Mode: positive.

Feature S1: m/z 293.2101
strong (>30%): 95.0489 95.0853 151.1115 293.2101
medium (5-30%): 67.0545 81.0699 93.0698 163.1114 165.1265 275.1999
Composition C18H29O3+; not identified further. RT = 5.3 min.
Peak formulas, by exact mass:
293.2101 precursor
275.1999 C18H27O2+
165.1265 C11H17O+
163.1114 C11H15O+
151.1115 C10H15O+
95.0853 C7H11+
95.0489 C6H7O+
93.0698 C7H9+
81.0699 C6H9+
67.0545 C5H7+

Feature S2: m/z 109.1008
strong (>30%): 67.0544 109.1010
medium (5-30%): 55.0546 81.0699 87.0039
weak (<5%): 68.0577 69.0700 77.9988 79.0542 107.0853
Composition C8H13+; not identified further. RT = 5.3 min.
Peak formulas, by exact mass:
109.1010 precursor
81.0699 C6H9+
79.0542 C6H7+
67.0544 C5H7+
55.0546 C4H7+

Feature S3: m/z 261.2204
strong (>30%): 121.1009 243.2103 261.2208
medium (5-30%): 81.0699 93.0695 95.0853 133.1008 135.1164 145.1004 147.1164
Composition C18H29O+; not identified further. RT = 5.4 min.
Peak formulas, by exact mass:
261.2208 precursor
243.2103 C18H27+
147.1164 C11H15+
145.1004 C11H13+
135.1164 C10H15+
133.1008 C10H13+
121.1009 C9H13+
95.0853 C7H11+
93.0695 C7H9+
81.0699 C6H9+

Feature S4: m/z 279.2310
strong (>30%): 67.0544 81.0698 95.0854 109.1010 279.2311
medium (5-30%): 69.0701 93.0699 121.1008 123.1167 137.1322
Composition C18H31O2+; not identified further. Class: Fatty Acyls. RT = 5.6 min.
Peak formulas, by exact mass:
279.2311 precursor
137.1322 C10H17+
123.1167 C9H15+
121.1008 C9H13+
109.1010 C8H13+
95.0854 C7H11+
93.0699 C7H9+
81.0698 C6H9+
69.0701 C5H9+
67.0544 C5H7+

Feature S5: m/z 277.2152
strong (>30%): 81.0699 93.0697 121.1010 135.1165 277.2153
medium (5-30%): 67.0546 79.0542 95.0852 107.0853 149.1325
Composition C18H29O2+; not identified further. RT = 5.7 min.
Peak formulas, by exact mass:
277.2153 precursor
149.1325 C11H17+
135.1165 C10H15+
121.1010 C9H13+
107.0853 C8H11+
95.0852 C7H11+
93.0697 C7H9+
81.0699 C6H9+
79.0542 C6H7+
67.0546 C5H7+

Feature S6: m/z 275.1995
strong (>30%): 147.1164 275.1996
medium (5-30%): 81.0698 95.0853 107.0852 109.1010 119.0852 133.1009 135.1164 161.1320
Composition C18H27O2+; not identified further. RT = 5.7 min.
Peak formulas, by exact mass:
275.1996 precursor
161.1320 C12H17+
147.1164 C11H15+
135.1164 C10H15+
133.1009 C10H13+
119.0852 C9H11+
109.1010 C8H13+
107.0852 C8H11+
95.0853 C7H11+
81.0698 C6H9+

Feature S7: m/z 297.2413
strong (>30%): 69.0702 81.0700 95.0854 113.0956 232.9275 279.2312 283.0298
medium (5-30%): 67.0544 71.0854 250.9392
Composition C18H33O3+; not identified further. RT = 5.9 min.
Peak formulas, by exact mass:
279.2312 C18H31O2+
113.0956 C7H13O+
95.0854 C7H11+
81.0700 C6H9+
71.0854 C5H11+
69.0702 C5H9+
67.0544 C5H7+

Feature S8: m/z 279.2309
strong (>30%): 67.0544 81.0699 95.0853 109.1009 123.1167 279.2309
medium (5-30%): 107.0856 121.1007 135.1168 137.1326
Composition C18H31O2+; not identified further. RT = 6.2 min.
Peak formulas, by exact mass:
279.2309 precursor
137.1326 C10H17+
135.1168 C10H15+
123.1167 C9H15+
121.1007 C9H13+
109.1009 C8H13+
107.0856 C8H11+
95.0853 C7H11+
81.0699 C6H9+
67.0544 C5H7+

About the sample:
Organism: Mus musculus
Acquired on: Q Exactive
Study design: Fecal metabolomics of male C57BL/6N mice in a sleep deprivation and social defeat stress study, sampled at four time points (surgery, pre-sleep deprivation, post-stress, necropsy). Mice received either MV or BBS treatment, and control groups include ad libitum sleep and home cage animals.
Sample metadata: extract: methanol-water (1:1); treatment: MV; time: necropsy; method: C18 reverse phase, positive mode, Q Exactive; material: stool; sleep: ad libitum; strain: C57BL/6N; latitude and longitude as deposited: 42.06 N, 87.67 W
Study: ONR Primary - Stool
